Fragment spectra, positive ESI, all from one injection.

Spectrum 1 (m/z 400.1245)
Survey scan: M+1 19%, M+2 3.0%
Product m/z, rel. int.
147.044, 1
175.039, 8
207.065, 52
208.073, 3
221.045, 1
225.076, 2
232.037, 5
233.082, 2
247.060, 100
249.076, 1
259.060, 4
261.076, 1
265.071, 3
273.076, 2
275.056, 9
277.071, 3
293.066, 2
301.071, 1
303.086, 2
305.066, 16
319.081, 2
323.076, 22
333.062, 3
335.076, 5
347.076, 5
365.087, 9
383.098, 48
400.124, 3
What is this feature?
Fragments: 383.098 C17H19O10+, 323.076 C15H15O8+, 305.066 C15H13O7+, 275.056 C14H11O6+, 247.060 C13H11O5+, 207.065 C11H11O4+. Likely formula C17H18O10 ([M+NH4]+, ion C17H22NO10+). (p = 0.93). Elutes at 1.3 min. CE 30.

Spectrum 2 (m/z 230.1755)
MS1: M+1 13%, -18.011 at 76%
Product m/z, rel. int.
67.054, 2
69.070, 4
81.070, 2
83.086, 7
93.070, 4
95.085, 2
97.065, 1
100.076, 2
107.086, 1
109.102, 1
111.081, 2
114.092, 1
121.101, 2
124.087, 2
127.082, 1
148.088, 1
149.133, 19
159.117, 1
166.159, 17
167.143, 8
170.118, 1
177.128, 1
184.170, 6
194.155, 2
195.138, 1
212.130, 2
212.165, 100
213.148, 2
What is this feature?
Likely formula C12H23NO3 ([M+H]+, ion C12H24NO3+). Class: Fatty Acyls. (p = 0.98). Elutes at 1.3 min. CE 30.
Chance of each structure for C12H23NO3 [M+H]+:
12-amino-12-oxododecanoic acid, NC(=O)CCCCCCCCCCC(=O)O (in silico) 0.21
something else 0.79

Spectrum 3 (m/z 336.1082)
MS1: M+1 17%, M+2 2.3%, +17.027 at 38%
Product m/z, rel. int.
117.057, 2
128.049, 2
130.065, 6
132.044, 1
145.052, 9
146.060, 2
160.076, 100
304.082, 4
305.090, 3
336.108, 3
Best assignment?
Composition C16H18NO7+; not identified further. (p = 1.00). Elutes at 1.3 min. CE 30.

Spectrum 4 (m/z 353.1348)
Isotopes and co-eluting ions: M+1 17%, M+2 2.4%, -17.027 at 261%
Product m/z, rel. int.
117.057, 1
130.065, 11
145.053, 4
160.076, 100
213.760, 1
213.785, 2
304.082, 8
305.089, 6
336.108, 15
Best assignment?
Composition C16H21N2O7+; not identified further. (p = 1.00). Elutes at 1.4 min. CE 30.

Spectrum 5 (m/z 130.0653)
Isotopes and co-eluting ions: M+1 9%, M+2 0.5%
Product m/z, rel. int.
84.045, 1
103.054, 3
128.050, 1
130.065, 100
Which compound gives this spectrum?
Composition C9H8N+; not identified further. (p = 1.00). Elutes at 1.4 min. CE 30.

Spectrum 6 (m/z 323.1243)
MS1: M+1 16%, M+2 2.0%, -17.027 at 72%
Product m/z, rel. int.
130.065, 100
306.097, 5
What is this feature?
Composition C15H19N2O6+; not identified further. (p = 0.99). Elutes at 1.4 min. CE 30.
Chance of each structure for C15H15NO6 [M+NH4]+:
O=C1OC2C(O)COC2(O)C1(O)Cc1c[nH]c2ccccc12 0.18
O=C1OC2C(O)COC2(OCc2c[nH]c3ccccc23)C1O 0.06
something else 0.76

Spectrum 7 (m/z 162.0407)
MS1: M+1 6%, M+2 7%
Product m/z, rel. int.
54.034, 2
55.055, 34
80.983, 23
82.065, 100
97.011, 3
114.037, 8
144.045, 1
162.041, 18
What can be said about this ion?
Likely formula C6H11NS2 ([M+H]+, ion C6H12NS2+). (p = 0.97). Elutes at 1.4 min. CE 30.
Chance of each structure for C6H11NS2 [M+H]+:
5-(methyldisulfanyl)pentanenitrile, CSSCCCCC#N 0.12
2-(methyldisulfanyl)-2,3,4,5-tetrahydropyridine, CSSC1CCCC=N1 0.04
CSSC(C)CCC#N (in silico) 0.03
something else 0.81

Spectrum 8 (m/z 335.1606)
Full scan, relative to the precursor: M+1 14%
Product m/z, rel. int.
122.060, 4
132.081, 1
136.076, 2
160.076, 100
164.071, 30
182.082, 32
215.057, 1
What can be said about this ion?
Tentative composition C17H23N2O5+. (p = 0.84). Elutes at 1.4 min. CE 30.

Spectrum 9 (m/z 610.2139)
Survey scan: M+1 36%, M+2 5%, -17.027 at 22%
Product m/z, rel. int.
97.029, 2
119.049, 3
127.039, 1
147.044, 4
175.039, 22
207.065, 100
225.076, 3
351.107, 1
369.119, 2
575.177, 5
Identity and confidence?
Main product ions: 575.177 C28H31O13+, 207.065 C11H11O4+, 175.039 C10H7O3+, 147.044 C9H7O2+. [M+NH4]+ of C28H32O14: Disinapoyl Hexoside, COc1cc(C=CC(=O)OC2OC(CO)C(O)C(O)C2OC(=O)C=Cc2cc(OC)c(O)c(OC)c2)cc(OC)c1O, or an isomer much like it. Class: Cinnamic acids and derivatives. (p = 0.96). Elutes at 1.4 min. CE 30.
Chance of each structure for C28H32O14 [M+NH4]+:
Disinapoyl Hexoside, COc1cc(C=CC(=O)OC2OC(CO)C(O)C(O)C2OC(=O)C=Cc2cc(OC)c(O)c(OC)c2)cc(OC)c1O 0.25
COc1cc(C=CC(=O)OC2OC(CO)C(O)C(OC(=O)C=Cc3cc(OC)c(O)c(OC)c3)C2O)cc(OC)c1O 0.17
COc1cc(C=CC(=O)OCC2OC(O)C(O)C(OC(=O)C=Cc3cc(OC)c(O)c(OC)c3)C2O)cc(OC)c1O (in silico) 0.04
COc1cc(C=CC(=O)OCC2OC(OC(=O)C=Cc3cc(OC)c(O)c(OC)c3)C(O)C(O)C2O)cc(OC)c1O 0.03
something else 0.51

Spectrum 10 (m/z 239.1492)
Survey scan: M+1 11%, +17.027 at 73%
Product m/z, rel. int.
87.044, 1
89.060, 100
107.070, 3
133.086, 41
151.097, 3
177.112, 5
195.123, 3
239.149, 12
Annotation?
Composition C10H23O6+; not identified further. Class: Organooxygen compounds. (p = 1.00). Elutes at 1.4 min. CE 30.

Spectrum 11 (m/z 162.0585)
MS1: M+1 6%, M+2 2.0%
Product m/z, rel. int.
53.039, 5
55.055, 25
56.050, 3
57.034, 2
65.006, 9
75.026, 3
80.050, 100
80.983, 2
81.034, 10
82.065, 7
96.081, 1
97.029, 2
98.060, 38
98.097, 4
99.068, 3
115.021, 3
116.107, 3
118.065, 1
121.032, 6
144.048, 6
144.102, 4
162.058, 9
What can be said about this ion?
Composition C6H12NO2S+; not identified further. Class: Sulfoxides. (p = 1.00). Elutes at 1.4 min. CE 30.

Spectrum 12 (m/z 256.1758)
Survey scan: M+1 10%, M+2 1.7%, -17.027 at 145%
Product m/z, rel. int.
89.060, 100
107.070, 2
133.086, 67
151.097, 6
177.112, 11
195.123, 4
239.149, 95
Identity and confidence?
pentaethylene glycol, OCCOCCOCCOCCOCCO; C10H22O6, [M+NH4]+. No standard was run. Class: Organooxygen compounds. (p = 0.91). Elutes at 1.4 min. CE 30.
Chance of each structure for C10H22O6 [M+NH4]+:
pentaethylene glycol, OCCOCCOCCOCCOCCO 0.91
something else 0.09

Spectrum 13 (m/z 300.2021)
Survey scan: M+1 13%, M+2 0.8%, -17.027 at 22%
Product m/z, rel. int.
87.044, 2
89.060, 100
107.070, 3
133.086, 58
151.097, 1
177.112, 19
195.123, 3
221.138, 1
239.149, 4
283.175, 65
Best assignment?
Hexaethylene glycol, OCCOCCOCCOCCOCCOCCO; C12H26O7, [M+NH4]+. No standard was run. Class: Organooxygen compounds. (p = 0.95). Elutes at 1.4 min. CE 30.
Chance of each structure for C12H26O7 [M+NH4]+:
Hexaethylene glycol, OCCOCCOCCOCCOCCOCCO 0.95
something else 0.05

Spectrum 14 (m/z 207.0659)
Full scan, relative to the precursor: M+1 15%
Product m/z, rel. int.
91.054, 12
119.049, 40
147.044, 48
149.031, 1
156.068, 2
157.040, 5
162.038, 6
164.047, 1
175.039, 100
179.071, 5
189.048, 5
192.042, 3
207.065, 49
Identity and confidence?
Composition C11H11O4+; not identified further. Class: Cinnamic acids and derivatives. Possibly formed in the source. (p = 1.00). Elutes at 1.4 min. CE 30.

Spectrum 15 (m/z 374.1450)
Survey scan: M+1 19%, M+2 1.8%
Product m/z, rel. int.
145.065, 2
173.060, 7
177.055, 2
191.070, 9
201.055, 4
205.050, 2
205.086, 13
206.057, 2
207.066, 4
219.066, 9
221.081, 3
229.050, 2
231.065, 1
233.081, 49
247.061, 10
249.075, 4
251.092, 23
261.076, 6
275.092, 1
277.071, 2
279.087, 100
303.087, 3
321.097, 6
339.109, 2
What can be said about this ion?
Peaks explained: 279.087 C14H15O6+, 251.092 C13H15O5+, 233.081 C13H13O4+, 205.086 C12H13O3+. Likely formula C16H20O9 ([M+NH4]+, ion C16H24NO9+). (p = 0.97). Elutes at 1.4 min. CE 30.

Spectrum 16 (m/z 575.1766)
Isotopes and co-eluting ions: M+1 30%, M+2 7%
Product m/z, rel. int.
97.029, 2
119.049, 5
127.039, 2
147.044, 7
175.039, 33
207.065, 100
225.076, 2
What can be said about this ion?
Composition C28H31O13+; not identified further. (p = 0.99). Elutes at 1.4 min. CE 30.

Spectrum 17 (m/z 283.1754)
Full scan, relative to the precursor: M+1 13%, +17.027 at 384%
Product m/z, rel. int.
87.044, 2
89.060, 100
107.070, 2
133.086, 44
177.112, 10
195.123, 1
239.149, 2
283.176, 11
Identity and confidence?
Fragment formulas: 133.086 C6H13O3+, 89.060 C4H9O2+. C12H26O7, seen as [M+H]+. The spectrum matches Hexaethylene glycol, OCCOCCOCCOCCOCCOCCO (MSI level 2). (Organooxygen compounds). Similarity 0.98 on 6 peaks. Possibly an in-source product of scan 13. Elutes at 1.4 min. CE 30.

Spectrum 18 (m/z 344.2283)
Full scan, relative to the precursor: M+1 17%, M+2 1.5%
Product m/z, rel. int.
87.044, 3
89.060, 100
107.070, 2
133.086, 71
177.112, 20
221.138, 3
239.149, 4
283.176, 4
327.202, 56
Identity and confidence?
heptaethylene glycol, OCCOCCOCCOCCOCCOCCOCCO; C14H30O8, [M+NH4]+. No standard was run. Class: Organooxygen compounds. (p = 0.96). Elutes at 1.4 min. CE 30.
Chance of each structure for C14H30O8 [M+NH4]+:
heptaethylene glycol, OCCOCCOCCOCCOCCOCCOCCO 0.96
something else 0.04

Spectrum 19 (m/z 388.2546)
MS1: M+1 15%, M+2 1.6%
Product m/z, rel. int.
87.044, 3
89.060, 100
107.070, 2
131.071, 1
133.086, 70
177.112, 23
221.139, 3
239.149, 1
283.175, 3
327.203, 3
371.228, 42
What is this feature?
Fragment formulas: 371.228 C16H35O9+, 133.086 C6H13O3+, 89.060 C4H9O2+. Octaethylene glycol, OCCOCCOCCOCCOCCOCCOCCOCCO; C16H34O9, [M+NH4]+. No standard was run. Class: Organooxygen compounds. (p = 0.92). Elutes at 1.5 min. CE 30.
Chance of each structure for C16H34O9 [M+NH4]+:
Octaethylene glycol, OCCOCCOCCOCCOCCOCCOCCOCCO 0.92
something else 0.08

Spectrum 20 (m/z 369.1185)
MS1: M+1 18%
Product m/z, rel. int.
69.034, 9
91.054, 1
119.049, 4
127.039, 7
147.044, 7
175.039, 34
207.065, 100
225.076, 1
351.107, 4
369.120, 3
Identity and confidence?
Composition C17H21O9+; not identified further. Class: Cinnamic acids and derivatives. (p = 1.00). Elutes at 1.5 min. CE 30.

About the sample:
Species: Arabidopsis thaliana
Instrument: Thermo Q Exactive HF hybrid Orbitrap
Method: HILIC amide, positive mode
Material: plant tissue
Project: Arabidopsis Nit1 knockout metabolomics
Accession: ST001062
